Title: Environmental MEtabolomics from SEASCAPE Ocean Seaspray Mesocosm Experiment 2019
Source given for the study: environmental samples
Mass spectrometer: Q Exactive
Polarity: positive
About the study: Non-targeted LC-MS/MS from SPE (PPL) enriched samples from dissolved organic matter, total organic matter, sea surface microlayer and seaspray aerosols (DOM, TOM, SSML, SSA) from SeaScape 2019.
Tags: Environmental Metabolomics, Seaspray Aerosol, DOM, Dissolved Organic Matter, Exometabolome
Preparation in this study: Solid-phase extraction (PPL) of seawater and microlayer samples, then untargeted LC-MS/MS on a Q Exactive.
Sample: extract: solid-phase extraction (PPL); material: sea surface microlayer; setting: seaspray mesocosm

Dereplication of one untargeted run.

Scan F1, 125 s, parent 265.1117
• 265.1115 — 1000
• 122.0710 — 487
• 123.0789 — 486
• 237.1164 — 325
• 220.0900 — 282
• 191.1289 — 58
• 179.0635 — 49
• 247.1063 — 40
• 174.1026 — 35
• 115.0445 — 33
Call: The ion is C12H17N4OS+. Confidence 0.93.
Fragment ions: 122.0710 C6H8N3+ (loss of C6H9NOS); 123.0789 C6H9N3+•; 174.1026 C10H12N3+ (loss of C2H5NOS); 179.0635 C9H11N2S+ (loss of C3H6N2O); 191.1289 C10H15N4+ (loss of C2H2OS); 220.0900 C11H14N3S+ (loss of CH3NO); 237.1164 C11H17N4S+ (loss of CO); 265.1115 C12H17N4OS+ precursor

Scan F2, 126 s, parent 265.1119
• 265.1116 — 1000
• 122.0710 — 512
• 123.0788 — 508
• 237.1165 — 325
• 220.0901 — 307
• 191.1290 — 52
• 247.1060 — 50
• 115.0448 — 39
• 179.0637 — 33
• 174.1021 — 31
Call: The ion is C12H17N4OS+. Confidence 0.93.
Fragment ions: 122.0710 C6H8N3+ (loss of C6H9NOS); 123.0788 C6H9N3+•; 174.1021 C10H12N3+ (loss of C2H5NOS); 179.0637 C9H11N2S+ (loss of C3H6N2O); 191.1290 C10H15N4+ (loss of C2H2OS); 220.0901 C11H14N3S+ (loss of CH3NO); 237.1165 C11H17N4S+ (loss of CO); 265.1116 C12H17N4OS+ precursor

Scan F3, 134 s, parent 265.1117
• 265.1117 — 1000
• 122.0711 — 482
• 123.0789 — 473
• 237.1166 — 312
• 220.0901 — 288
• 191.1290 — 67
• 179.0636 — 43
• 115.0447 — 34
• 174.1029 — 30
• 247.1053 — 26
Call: The ion is C12H17N4OS+. Confidence 0.93.
Fragment ions: 122.0711 C6H8N3+ (loss of C6H9NOS); 123.0789 C6H9N3+•; 174.1029 C10H12N3+ (loss of C2H5NOS); 179.0636 C9H11N2S+ (loss of C3H6N2O); 191.1290 C10H15N4+ (loss of C2H2OS); 220.0901 C11H14N3S+ (loss of CH3NO); 237.1166 C11H17N4S+ (loss of CO); 265.1117 C12H17N4OS+ precursor

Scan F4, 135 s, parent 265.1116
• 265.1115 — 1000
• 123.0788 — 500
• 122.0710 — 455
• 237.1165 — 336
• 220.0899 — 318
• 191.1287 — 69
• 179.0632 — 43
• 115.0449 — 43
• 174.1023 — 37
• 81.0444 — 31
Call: The ion is C12H17N4OS+. Confidence 0.93.
Fragment ions: 81.0444 C4H5N2+ (loss of C8H12N2OS); 122.0710 C6H8N3+ (loss of C6H9NOS); 123.0788 C6H9N3+•; 174.1023 C10H12N3+ (loss of C2H5NOS); 179.0632 C9H11N2S+ (loss of C3H6N2O); 191.1287 C10H15N4+ (loss of C2H2OS); 220.0899 C11H14N3S+ (loss of CH3NO); 237.1165 C11H17N4S+ (loss of CO); 265.1115 C12H17N4OS+ precursor

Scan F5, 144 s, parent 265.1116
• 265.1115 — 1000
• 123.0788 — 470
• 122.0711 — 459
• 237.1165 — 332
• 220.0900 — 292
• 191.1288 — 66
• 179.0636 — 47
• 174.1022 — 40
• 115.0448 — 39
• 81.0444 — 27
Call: The ion is C12H17N4OS+. Confidence 0.93.
Fragment ions: 81.0444 C4H5N2+ (loss of C8H12N2OS); 122.0711 C6H8N3+ (loss of C6H9NOS); 123.0788 C6H9N3+•; 174.1022 C10H12N3+ (loss of C2H5NOS); 179.0636 C9H11N2S+ (loss of C3H6N2O); 191.1288 C10H15N4+ (loss of C2H2OS); 220.0900 C11H14N3S+ (loss of CH3NO); 237.1165 C11H17N4S+ (loss of CO); 265.1115 C12H17N4OS+ precursor

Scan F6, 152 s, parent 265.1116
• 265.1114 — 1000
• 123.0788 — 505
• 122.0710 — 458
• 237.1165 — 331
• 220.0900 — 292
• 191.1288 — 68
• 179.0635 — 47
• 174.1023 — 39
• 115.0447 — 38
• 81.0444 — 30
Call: The ion is C12H17N4OS+. Confidence 0.93.
Fragment ions: 81.0444 C4H5N2+ (loss of C8H12N2OS); 122.0710 C6H8N3+ (loss of C6H9NOS); 123.0788 C6H9N3+•; 174.1023 C10H12N3+ (loss of C2H5NOS); 179.0635 C9H11N2S+ (loss of C3H6N2O); 191.1288 C10H15N4+ (loss of C2H2OS); 220.0900 C11H14N3S+ (loss of CH3NO); 237.1165 C11H17N4S+ (loss of CO); 265.1114 C12H17N4OS+ precursor

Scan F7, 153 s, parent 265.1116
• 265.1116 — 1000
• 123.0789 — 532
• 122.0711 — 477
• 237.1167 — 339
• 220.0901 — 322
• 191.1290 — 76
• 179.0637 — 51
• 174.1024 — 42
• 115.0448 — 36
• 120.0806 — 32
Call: The ion is C12H17N4OS+. Confidence 0.93.
Fragment ions: 120.0806 C8H10N+ (loss of C4H7N3OS); 122.0711 C6H8N3+ (loss of C6H9NOS); 123.0789 C6H9N3+•; 174.1024 C10H12N3+ (loss of C2H5NOS); 179.0637 C9H11N2S+ (loss of C3H6N2O); 191.1290 C10H15N4+ (loss of C2H2OS); 220.0901 C11H14N3S+ (loss of CH3NO); 237.1167 C11H17N4S+ (loss of CO); 265.1116 C12H17N4OS+ precursor

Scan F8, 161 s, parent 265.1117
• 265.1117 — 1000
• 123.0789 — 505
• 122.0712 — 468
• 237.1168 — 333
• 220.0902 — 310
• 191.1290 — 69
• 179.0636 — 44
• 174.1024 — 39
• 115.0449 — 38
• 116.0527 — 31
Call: The ion is C12H17N4OS+. Confidence 0.93.
Fragment ions: 116.0527 C5H10NS+ (loss of C7H7N3O); 122.0712 C6H8N3+ (loss of C6H9NOS); 123.0789 C6H9N3+•; 174.1024 C10H12N3+ (loss of C2H5NOS); 179.0636 C9H11N2S+ (loss of C3H6N2O); 191.1290 C10H15N4+ (loss of C2H2OS); 220.0902 C11H14N3S+ (loss of CH3NO); 237.1168 C11H17N4S+ (loss of CO); 265.1117 C12H17N4OS+ precursor

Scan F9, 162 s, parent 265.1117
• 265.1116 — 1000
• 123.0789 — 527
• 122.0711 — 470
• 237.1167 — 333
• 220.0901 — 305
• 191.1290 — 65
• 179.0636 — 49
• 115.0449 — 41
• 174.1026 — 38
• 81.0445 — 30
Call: The ion is C12H17N4OS+. Confidence 0.93.
Fragment ions: 81.0445 C4H5N2+ (loss of C8H12N2OS); 122.0711 C6H8N3+ (loss of C6H9NOS); 123.0789 C6H9N3+•; 174.1026 C10H12N3+ (loss of C2H5NOS); 179.0636 C9H11N2S+ (loss of C3H6N2O); 191.1290 C10H15N4+ (loss of C2H2OS); 220.0901 C11H14N3S+ (loss of CH3NO); 237.1167 C11H17N4S+ (loss of CO); 265.1116 C12H17N4OS+ precursor

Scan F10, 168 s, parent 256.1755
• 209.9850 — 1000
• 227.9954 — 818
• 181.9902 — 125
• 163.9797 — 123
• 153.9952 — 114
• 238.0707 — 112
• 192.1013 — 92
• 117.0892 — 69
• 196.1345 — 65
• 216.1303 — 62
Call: No annotation.

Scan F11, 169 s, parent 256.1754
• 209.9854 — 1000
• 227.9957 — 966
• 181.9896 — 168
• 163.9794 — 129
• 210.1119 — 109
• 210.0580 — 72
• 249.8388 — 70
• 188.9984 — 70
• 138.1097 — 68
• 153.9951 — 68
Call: Unknown.

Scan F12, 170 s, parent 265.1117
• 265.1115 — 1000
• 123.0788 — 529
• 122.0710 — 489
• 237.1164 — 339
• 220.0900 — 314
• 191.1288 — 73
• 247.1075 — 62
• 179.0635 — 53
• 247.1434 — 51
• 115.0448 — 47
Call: The ion is C12H17N4OS+. Confidence 0.93.
Fragment ions: 122.0710 C6H8N3+ (loss of C6H9NOS); 123.0788 C6H9N3+•; 179.0635 C9H11N2S+ (loss of C3H6N2O); 191.1288 C10H15N4+ (loss of C2H2OS); 220.0900 C11H14N3S+ (loss of CH3NO); 237.1164 C11H17N4S+ (loss of CO); 265.1115 C12H17N4OS+ precursor

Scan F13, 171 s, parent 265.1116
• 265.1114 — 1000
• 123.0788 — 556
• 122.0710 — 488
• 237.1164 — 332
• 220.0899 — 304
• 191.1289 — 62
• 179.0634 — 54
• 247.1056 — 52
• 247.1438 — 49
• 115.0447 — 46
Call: The ion is C12H17N4OS+. Confidence 0.93.
Fragment ions: 122.0710 C6H8N3+ (loss of C6H9NOS); 123.0788 C6H9N3+•; 179.0634 C9H11N2S+ (loss of C3H6N2O); 191.1289 C10H15N4+ (loss of C2H2OS); 220.0899 C11H14N3S+ (loss of CH3NO); 237.1164 C11H17N4S+ (loss of CO); 265.1114 C12H17N4OS+ precursor

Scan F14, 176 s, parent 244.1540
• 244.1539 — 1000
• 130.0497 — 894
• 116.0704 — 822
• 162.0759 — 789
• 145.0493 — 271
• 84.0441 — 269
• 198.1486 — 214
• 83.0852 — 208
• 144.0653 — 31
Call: The ion is C12H22NO4+. Likely class: Carboxylic acids and derivatives. Confidence 1.00.
Fragment ions: 83.0852 C6H11+ (loss of C6H11NO4); 84.0441 C4H6NO+ (loss of C8H16O3); 116.0704 C5H10NO2+ (loss of C7H12O2); 130.0497 C5H8NO3+ (loss of C7H14O); 145.0493 C6H9O4+ (loss of C6H13N); 162.0759 C6H12NO4+ (loss of C6H10); 198.1486 C11H20NO2+ (loss of CH2O2); 244.1539 C12H22NO4+ precursor

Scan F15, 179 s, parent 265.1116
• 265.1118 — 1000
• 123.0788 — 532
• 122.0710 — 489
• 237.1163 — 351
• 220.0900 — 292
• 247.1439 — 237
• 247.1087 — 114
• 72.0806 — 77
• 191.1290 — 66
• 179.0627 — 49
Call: The ion is C12H17N4OS+. Confidence 0.93.
Fragment ions: 72.0806 C4H10N+ (loss of C8H7N3OS); 122.0710 C6H8N3+ (loss of C6H9NOS); 123.0788 C6H9N3+•; 179.0627 C9H11N2S+ (loss of C3H6N2O); 191.1290 C10H15N4+ (loss of C2H2OS); 220.0900 C11H14N3S+ (loss of CH3NO); 237.1163 C11H17N4S+ (loss of CO); 265.1118 C12H17N4OS+ precursor

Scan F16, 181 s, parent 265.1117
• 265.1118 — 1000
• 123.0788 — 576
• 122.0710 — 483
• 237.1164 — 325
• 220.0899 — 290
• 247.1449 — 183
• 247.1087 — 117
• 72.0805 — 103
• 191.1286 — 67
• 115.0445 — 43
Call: The ion is C12H17N4OS+. Confidence 0.93.
Fragment ions: 72.0805 C4H10N+ (loss of C8H7N3OS); 122.0710 C6H8N3+ (loss of C6H9NOS); 123.0788 C6H9N3+•; 191.1286 C10H15N4+ (loss of C2H2OS); 220.0899 C11H14N3S+ (loss of CH3NO); 237.1164 C11H17N4S+ (loss of CO); 265.1118 C12H17N4OS+ precursor

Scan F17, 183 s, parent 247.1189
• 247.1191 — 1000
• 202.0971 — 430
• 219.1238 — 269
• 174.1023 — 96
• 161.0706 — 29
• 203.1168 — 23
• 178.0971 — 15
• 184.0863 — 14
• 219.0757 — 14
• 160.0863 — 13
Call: The ion is C12H15N4O2+. Confidence 0.99.
Fragment ions: 161.0706 C9H9N2O+ (loss of C3H6N2O); 174.1023 C10H12N3+ (loss of C2H3NO2); 202.0971 C11H12N3O+ (loss of CH3NO); 219.1238 C11H15N4O+ (loss of CO); 247.1191 C12H15N4O2+ precursor

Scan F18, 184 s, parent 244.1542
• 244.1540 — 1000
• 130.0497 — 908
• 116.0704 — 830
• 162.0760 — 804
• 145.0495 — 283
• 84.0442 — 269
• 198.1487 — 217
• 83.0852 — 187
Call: The ion is C12H22NO4+. Confidence 1.00.
Fragment ions: 83.0852 C6H11+ (loss of C6H11NO4); 84.0442 C4H6NO+ (loss of C8H16O3); 116.0704 C5H10NO2+ (loss of C7H12O2); 130.0497 C5H8NO3+ (loss of C7H14O); 145.0495 C6H9O4+ (loss of C6H13N); 162.0760 C6H12NO4+ (loss of C6H10); 198.1487 C11H20NO2+ (loss of CH2O2); 244.1540 C12H22NO4+ precursor

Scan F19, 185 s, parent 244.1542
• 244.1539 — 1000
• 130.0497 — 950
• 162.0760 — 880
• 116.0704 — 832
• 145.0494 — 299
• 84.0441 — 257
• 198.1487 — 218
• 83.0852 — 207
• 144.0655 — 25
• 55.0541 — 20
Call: The ion is C12H22NO4+. Likely class: Carboxylic acids and derivatives. Confidence 1.00.
Fragment ions: 83.0852 C6H11+ (loss of C6H11NO4); 84.0441 C4H6NO+ (loss of C8H16O3); 116.0704 C5H10NO2+ (loss of C7H12O2); 130.0497 C5H8NO3+ (loss of C7H14O); 145.0494 C6H9O4+ (loss of C6H13N); 162.0760 C6H12NO4+ (loss of C6H10); 198.1487 C11H20NO2+ (loss of CH2O2); 244.1539 C12H22NO4+ precursor

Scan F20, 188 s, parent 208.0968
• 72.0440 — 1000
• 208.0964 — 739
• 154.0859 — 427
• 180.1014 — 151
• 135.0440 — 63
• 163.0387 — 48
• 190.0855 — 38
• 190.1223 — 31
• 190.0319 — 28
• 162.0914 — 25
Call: The ion is C11H14NO3+. Confidence 1.00.
Fragment ions: 72.0440 C3H6NO+ (loss of C8H8O2); 135.0440 C8H7O2+ (loss of C3H7NO); 154.0859 C8H12NO2+ (loss of C3H2O); 163.0387 C9H7O3+ (loss of C2H7N); 180.1014 C10H14NO2+ (loss of CO); 208.0964 C11H14NO3+ precursor

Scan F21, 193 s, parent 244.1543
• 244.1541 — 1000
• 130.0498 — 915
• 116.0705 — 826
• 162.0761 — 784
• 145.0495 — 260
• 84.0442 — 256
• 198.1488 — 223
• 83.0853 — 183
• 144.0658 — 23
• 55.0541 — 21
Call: The ion is C12H22NO4+. Likely class: Carboxylic acids and derivatives. Confidence 1.00.
Fragment ions: 83.0853 C6H11+ (loss of C6H11NO4); 84.0442 C4H6NO+ (loss of C8H16O3); 116.0705 C5H10NO2+ (loss of C7H12O2); 130.0498 C5H8NO3+ (loss of C7H14O); 145.0495 C6H9O4+ (loss of C6H13N); 162.0761 C6H12NO4+ (loss of C6H10); 198.1488 C11H20NO2+ (loss of CH2O2); 244.1541 C12H22NO4+ precursor

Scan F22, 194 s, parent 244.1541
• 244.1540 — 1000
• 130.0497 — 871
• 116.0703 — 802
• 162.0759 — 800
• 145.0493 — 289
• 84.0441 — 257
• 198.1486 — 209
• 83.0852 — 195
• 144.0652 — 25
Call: The ion is C12H22NO4+. Likely class: Carboxylic acids and derivatives. Confidence 1.00.
Fragment ions: 83.0852 C6H11+ (loss of C6H11NO4); 84.0441 C4H6NO+ (loss of C8H16O3); 116.0703 C5H10NO2+ (loss of C7H12O2); 130.0497 C5H8NO3+ (loss of C7H14O); 145.0493 C6H9O4+ (loss of C6H13N); 162.0759 C6H12NO4+ (loss of C6H10); 198.1486 C11H20NO2+ (loss of CH2O2); 244.1540 C12H22NO4+ precursor

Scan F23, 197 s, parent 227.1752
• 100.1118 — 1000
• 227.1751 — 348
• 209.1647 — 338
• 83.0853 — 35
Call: The ion is C12H23N2O2+. Confidence 1.00.
Fragment ions: 100.1118 C6H14N+ (loss of C6H9NO2); 209.1647 C12H21N2O+ (loss of H2O); 227.1751 C12H23N2O2+ precursor

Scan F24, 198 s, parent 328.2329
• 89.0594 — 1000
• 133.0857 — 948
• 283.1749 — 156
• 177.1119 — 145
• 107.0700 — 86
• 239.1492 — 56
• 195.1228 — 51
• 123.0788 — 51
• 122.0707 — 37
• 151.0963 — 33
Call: Likely formula C14H30O7 ([M+NH4]+, ion C14H34NO7+). Likely class: Organooxygen compounds. Confidence 0.95.
Fragment ions: 89.0594 C4H9O2+; 107.0700 C4H11O3+; 133.0857 C6H13O3+ (loss of C8H21NO4); 177.1119 C8H17O4+ (loss of C6H17NO3); 195.1228 C8H19O5+ (loss of C6H15NO2); 239.1492 C10H23O6+ (loss of C4H11NO); 283.1749 C12H27O7+ (loss of C2H7N)
Chance of each structure for C14H30O7 [M+NH4]+: CCOCCOCCOCCOCCOCCOCCO: 48%; CCC(O)COCCOCCOCCOCCOCCO: 3%; not listed: 49%

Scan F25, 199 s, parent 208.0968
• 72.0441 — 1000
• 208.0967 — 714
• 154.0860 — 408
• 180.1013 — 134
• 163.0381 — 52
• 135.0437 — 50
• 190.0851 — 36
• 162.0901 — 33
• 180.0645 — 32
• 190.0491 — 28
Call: The ion is C11H14NO3+. Confidence 1.00.
Fragment ions: 72.0441 C3H6NO+ (loss of C8H8O2); 135.0437 C8H7O2+ (loss of C3H7NO); 154.0860 C8H12NO2+ (loss of C3H2O); 163.0381 C9H7O3+ (loss of C2H7N); 180.1013 C10H14NO2+ (loss of CO); 208.0967 C11H14NO3+ precursor

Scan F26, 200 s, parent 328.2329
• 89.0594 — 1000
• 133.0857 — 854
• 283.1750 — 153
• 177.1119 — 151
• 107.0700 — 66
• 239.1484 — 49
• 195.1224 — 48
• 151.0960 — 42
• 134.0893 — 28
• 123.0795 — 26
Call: Likely formula C14H30O7 ([M+NH4]+, ion C14H34NO7+). Confidence 0.95.
Fragment ions: 89.0594 C4H9O2+; 107.0700 C4H11O3+; 133.0857 C6H13O3+ (loss of C8H21NO4); 151.0960 C6H15O4+ (loss of C8H19NO3); 177.1119 C8H17O4+ (loss of C6H17NO3); 195.1224 C8H19O5+ (loss of C6H15NO2); 239.1484 C10H23O6+ (loss of C4H11NO); 283.1750 C12H27O7+ (loss of C2H7N)
Chance of each structure for C14H30O7 [M+NH4]+: CCOCCOCCOCCOCCOCCOCCO: 48%; CCC(O)COCCOCCOCCOCCOCCO: 3%; not listed: 49%

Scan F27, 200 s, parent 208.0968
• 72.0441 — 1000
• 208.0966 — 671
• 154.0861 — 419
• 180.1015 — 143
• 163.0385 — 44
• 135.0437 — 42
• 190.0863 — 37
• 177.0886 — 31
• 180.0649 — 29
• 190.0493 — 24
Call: The ion is C11H14NO3+. Confidence 1.00.
Fragment ions: 72.0441 C3H6NO+ (loss of C8H8O2); 135.0437 C8H7O2+ (loss of C3H7NO); 154.0861 C8H12NO2+ (loss of C3H2O); 163.0385 C9H7O3+ (loss of C2H7N); 180.1015 C10H14NO2+ (loss of CO); 208.0966 C11H14NO3+ precursor

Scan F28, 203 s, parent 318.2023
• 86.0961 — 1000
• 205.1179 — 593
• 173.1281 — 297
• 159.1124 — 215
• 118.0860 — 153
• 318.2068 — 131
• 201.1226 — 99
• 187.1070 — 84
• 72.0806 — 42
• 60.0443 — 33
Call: Likely formula C14H27N3O5 ([M+H]+, ion C14H28N3O5+). Likely class: Polypeptides. Confidence 1.00.
Fragment ions: 72.0806 C4H10N+; 86.0961 C5H12N+; 118.0860 C5H12NO2+; 159.1124 C7H15N2O2+ (loss of C7H13NO3); 173.1281 C8H17N2O2+ (loss of C6H11NO3); 187.1070 C8H15N2O3+ (loss of C6H13NO2); 201.1226 C9H17N2O3+ (loss of C5H11NO2); 205.1179 C8H17N2O4+ (loss of C6H11NO)
Chance of each structure for C14H27N3O5 [M+H]+: Ile-Ser-Val, CCC(C)C(N)C(=O)NC(CO)C(=O)NC(C(=O)O)C(C)C: 44%; not listed: 56%

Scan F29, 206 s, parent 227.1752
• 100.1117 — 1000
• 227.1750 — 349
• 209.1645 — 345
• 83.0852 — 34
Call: The ion is C12H23N2O2+. Confidence 1.00.
Fragment ions: 100.1117 C6H14N+ (loss of C6H9NO2); 209.1645 C12H21N2O+ (loss of H2O); 227.1750 C12H23N2O2+ precursor

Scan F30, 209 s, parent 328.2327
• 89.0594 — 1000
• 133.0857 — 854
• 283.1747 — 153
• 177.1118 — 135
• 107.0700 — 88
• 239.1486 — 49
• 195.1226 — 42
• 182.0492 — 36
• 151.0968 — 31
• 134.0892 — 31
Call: Likely formula C14H30O7 ([M+NH4]+, ion C14H34NO7+). Likely class: Organooxygen compounds. Confidence 0.95.
Fragment ions: 89.0594 C4H9O2+; 107.0700 C4H11O3+; 133.0857 C6H13O3+ (loss of C8H21NO4); 177.1118 C8H17O4+ (loss of C6H17NO3); 195.1226 C8H19O5+ (loss of C6H15NO2); 239.1486 C10H23O6+ (loss of C4H11NO); 283.1747 C12H27O7+ (loss of C2H7N)
Chance of each structure for C14H30O7 [M+NH4]+: CCOCCOCCOCCOCCOCCOCCO: 48%; CCC(O)COCCOCCOCCOCCOCCO: 3%; not listed: 49%

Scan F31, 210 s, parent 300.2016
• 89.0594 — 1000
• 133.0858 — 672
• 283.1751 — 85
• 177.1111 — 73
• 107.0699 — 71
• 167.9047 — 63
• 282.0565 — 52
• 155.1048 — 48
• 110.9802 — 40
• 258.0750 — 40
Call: Hexaethylene glycol, OCCOCCOCCOCCOCCOCCO; C12H26O7, [M+NH4]+. No standard was run. Confidence 0.91.
Fragment ions: 89.0594 C4H9O2+ (piece *CCOCCO); 107.0699 C4H11O3+ (piece *OCCOCCO); 133.0858 C6H13O3+ (piece *CCOCCOCCO); 283.1751 C12H27O7+ (loss of NH3)
Chance of each structure for C12H26O7 [M+NH4]+: Hexaethylene glycol, OCCOCCOCCOCCOCCOCCO: 91%; not listed: 9%

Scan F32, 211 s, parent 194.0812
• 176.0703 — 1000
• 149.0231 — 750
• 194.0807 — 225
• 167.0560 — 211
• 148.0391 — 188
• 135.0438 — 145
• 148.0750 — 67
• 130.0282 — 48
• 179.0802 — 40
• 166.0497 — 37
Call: Likely formula C10H11NO3 ([M+H]+, ion C10H12NO3+). Confidence 0.92.
Fragment ions: 135.0438 C8H7O2+ (loss of C2H5NO); 148.0391 C8H6NO2+ (loss of C2H6O); 148.0750 C9H10NO+ (loss of CH2O2); 149.0231 C8H5O3+ (loss of C2H7N); 176.0703 C10H10NO2+ (loss of H2O); 194.0807 C10H12NO3+ precursor
Chance of each structure for C10H11NO3 [M+H]+: 2-(dimethylcarbamoyl)benzoic acid, CN(C)C(=O)c1ccccc1C(=O)O: 10%; 2-(ethylcarbamoyl)benzoic acid, CCNC(=O)c1ccccc1C(=O)O (in silico): 7%; not listed: 83%

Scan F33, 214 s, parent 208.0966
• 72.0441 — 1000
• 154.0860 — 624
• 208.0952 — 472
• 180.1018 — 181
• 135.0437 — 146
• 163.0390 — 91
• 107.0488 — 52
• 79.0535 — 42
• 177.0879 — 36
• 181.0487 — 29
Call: The ion is C11H14NO3+. Confidence 1.00.
Fragment ions: 72.0441 C3H6NO+ (loss of C8H8O2); 79.0535 C6H7+ (loss of C5H7NO3); 107.0488 C7H7O+ (loss of C4H7NO2); 135.0437 C8H7O2+ (loss of C3H7NO); 154.0860 C8H12NO2+ (loss of C3H2O); 163.0390 C9H7O3+ (loss of C2H7N); 180.1018 C10H14NO2+ (loss of CO); 208.0952 C11H14NO3+ precursor

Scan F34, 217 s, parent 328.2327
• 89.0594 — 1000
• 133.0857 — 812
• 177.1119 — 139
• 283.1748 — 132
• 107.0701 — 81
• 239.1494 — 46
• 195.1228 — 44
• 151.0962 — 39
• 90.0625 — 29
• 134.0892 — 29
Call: Likely formula C14H30O7 ([M+NH4]+, ion C14H34NO7+). Confidence 0.95.
Fragment ions: 89.0594 C4H9O2+; 107.0701 C4H11O3+; 133.0857 C6H13O3+ (loss of C8H21NO4); 177.1119 C8H17O4+ (loss of C6H17NO3); 195.1228 C8H19O5+ (loss of C6H15NO2); 283.1748 C12H27O7+ (loss of C2H7N)
Chance of each structure for C14H30O7 [M+NH4]+: CCOCCOCCOCCOCCOCCOCCO: 48%; CCC(O)COCCOCCOCCOCCOCCO: 3%; not listed: 49%

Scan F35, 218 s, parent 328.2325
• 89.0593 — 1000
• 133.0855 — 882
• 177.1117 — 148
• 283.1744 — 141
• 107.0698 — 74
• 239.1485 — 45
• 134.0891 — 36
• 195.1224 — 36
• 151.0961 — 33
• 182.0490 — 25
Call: Likely formula C14H30O7 ([M+NH4]+, ion C14H34NO7+). Likely class: Organooxygen compounds. Confidence 0.95.
Fragment ions: 89.0593 C4H9O2+; 107.0698 C4H11O3+; 133.0855 C6H13O3+ (loss of C8H21NO4); 177.1117 C8H17O4+ (loss of C6H17NO3); 239.1485 C10H23O6+ (loss of C4H11NO); 283.1744 C12H27O7+ (loss of C2H7N)
Chance of each structure for C14H30O7 [M+NH4]+: CCOCCOCCOCCOCCOCCOCCO: 48%; CCC(O)COCCOCCOCCOCCOCCO: 3%; not listed: 49%

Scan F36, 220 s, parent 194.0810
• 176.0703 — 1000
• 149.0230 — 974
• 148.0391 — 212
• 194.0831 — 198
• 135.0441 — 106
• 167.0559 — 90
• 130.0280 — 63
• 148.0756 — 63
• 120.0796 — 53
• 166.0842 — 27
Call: Likely formula C10H11NO3 ([M+H]+, ion C10H12NO3+). Confidence 0.93.
Fragment ions: 120.0796 C8H10N+ (loss of C2H2O3); 135.0441 C8H7O2+ (loss of C2H5NO); 148.0391 C8H6NO2+ (loss of C2H6O); 148.0756 C9H10NO+ (loss of CH2O2); 149.0230 C8H5O3+ (loss of C2H7N); 176.0703 C10H10NO2+ (loss of H2O)
Chance of each structure for C10H11NO3 [M+H]+: 2-(dimethylcarbamoyl)benzoic acid, CN(C)C(=O)c1ccccc1C(=O)O: 10%; 2-(ethylcarbamoyl)benzoic acid, CCNC(=O)c1ccccc1C(=O)O (in silico): 7%; not listed: 83%

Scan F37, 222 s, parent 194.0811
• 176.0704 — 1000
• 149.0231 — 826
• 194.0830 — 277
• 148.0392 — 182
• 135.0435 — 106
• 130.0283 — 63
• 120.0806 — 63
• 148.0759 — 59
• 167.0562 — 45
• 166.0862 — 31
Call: Likely formula C10H11NO3 ([M+H]+, ion C10H12NO3+). Confidence 0.93.
Fragment ions: 120.0806 C8H10N+ (loss of C2H2O3); 135.0435 C8H7O2+ (loss of C2H5NO); 148.0392 C8H6NO2+ (loss of C2H6O); 148.0759 C9H10NO+ (loss of CH2O2); 149.0231 C8H5O3+ (loss of C2H7N); 176.0704 C10H10NO2+ (loss of H2O); 194.0830 C10H12NO3+ precursor
Chance of each structure for C10H11NO3 [M+H]+: 2-(dimethylcarbamoyl)benzoic acid, CN(C)C(=O)c1ccccc1C(=O)O: 10%; 2-(ethylcarbamoyl)benzoic acid, CCNC(=O)c1ccccc1C(=O)O (in silico): 7%; not listed: 83%

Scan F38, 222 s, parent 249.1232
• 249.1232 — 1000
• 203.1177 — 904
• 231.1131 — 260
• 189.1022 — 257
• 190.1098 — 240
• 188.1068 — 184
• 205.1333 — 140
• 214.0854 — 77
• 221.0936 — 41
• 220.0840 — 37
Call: Likely formula C13H16N2O3 ([M+H]+, ion C13H17N2O3+). Confidence 0.71.
Fragment ions: 188.1068 C12H14NO+ (loss of CH3NO2); 189.1022 C11H13N2O+ (loss of C2H4O2); 190.1098 C11H14N2O+•; 203.1177 C12H15N2O+ (loss of CH2O2); 205.1333 C12H17N2O+ (loss of CO2); 214.0854 C13H12NO2+ (loss of H2O + NH3); 231.1131 C13H15N2O2+ (loss of H2O); 249.1232 C13H17N2O3+ precursor
